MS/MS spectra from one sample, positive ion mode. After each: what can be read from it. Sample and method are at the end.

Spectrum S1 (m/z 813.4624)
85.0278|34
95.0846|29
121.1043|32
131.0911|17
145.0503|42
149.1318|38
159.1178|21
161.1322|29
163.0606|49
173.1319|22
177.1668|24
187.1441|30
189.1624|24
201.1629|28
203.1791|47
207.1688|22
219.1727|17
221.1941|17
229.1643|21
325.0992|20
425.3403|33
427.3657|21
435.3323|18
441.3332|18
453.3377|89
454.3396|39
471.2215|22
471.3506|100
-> C42H69O15+; most likely C42H68O15 as [M+H]+. No structure assigned. Estimated probability 0.95. RT 2.6 min.

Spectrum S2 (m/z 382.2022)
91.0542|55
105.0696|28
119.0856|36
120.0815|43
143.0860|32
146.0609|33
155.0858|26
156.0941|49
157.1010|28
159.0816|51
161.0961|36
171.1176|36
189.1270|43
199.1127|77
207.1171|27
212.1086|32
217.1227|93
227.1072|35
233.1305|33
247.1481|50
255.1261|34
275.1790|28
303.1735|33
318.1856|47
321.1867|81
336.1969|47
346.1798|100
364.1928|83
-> Ion formula C23H28NO4+; adduct and structure open. Estimated probability 0.99. RT 2.9 min.

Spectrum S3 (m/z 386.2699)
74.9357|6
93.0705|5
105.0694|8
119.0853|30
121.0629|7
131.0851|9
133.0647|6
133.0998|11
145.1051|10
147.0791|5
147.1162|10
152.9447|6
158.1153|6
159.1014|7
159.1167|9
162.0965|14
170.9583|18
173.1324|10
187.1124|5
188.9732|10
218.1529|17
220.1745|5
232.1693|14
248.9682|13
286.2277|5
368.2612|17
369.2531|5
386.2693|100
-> Ion formula C24H36NO3+; adduct and structure open. Estimated probability 0.93. RT 3.4 min.

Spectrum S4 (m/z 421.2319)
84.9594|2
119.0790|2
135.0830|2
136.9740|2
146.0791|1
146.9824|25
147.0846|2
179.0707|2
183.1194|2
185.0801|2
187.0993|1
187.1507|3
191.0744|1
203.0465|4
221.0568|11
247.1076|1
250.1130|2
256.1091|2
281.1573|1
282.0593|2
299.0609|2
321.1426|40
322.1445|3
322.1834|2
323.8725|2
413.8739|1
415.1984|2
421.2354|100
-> C18H39NaO7P+; most likely C18H39O7P as [M+Na]+. No structure assigned. Class: Organic phosphoric acids and derivatives. Estimated probability 0.95. RT 4.0 min.
Candidates for C18H39O7P [M+Na]+, with the chance of each: 0.16 Tri(butoxyethyl)phosphate, CCCCOCCOP(=O)(OCCOCCCC)OCCOCCCC | 0.84 not listed

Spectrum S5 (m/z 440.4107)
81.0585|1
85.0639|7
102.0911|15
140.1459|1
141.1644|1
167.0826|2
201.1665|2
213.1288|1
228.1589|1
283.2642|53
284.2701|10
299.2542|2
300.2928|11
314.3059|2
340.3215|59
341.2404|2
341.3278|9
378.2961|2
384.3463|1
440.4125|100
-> C27H54NO3+; most likely C27H53NO3 as [M+H]+. No structure assigned. Estimated probability 0.93. RT 4.1 min.
Candidates for C27H53NO3 [M+H]+, with the chance of each: 0.20 CCCCCCCCCCCCCCCC(=O)OCCN1C(C)(C)CC(O)CC1(C)C (in silico) | 0.80 not listed

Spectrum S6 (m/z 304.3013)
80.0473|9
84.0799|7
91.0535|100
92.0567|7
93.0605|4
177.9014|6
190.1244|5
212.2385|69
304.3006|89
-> Benzododecinium, CCCCCCCCCCCC[N+](C)(C)Cc1ccccc1 or a close isomer (C21H38N, [M]+). Class: Benzene and substituted derivatives. Estimated probability 0.95. RT 7.7 min.
Candidates for C21H38N [M]+, with the chance of each: 0.48 Benzododecinium, CCCCCCCCCCCC[N+](C)(C)Cc1ccccc1 | 0.52 not listed

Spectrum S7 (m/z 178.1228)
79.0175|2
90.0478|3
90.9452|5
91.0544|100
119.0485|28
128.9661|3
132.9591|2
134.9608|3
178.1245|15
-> Ion formula C11H16NO+; adduct and structure open. Estimated probability 0.99. RT 7.8 min.
Candidates for C11H16NO [M]+, with the chance of each: 0.21 (2-formylphenyl)methyl-trimethylazanium, C[N+](C)(C)Cc1ccccc1C=O | 0.21 (4-formylphenyl)methyl-trimethylazanium, C[N+](C)(C)Cc1ccc(C=O)cc1 | 0.05 trimethyl-(2-oxo-1-phenylethyl)azanium, C[N+](C)(C)C(C=O)c1ccccc1 | 0.05 trimethyl(phenacyl)azanium, C[N+](C)(C)CC(=O)c1ccccc1 | 0.48 not listed

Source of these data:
Instrument: Maxis II HD Bruker q-TOF
Run type: standard
Title: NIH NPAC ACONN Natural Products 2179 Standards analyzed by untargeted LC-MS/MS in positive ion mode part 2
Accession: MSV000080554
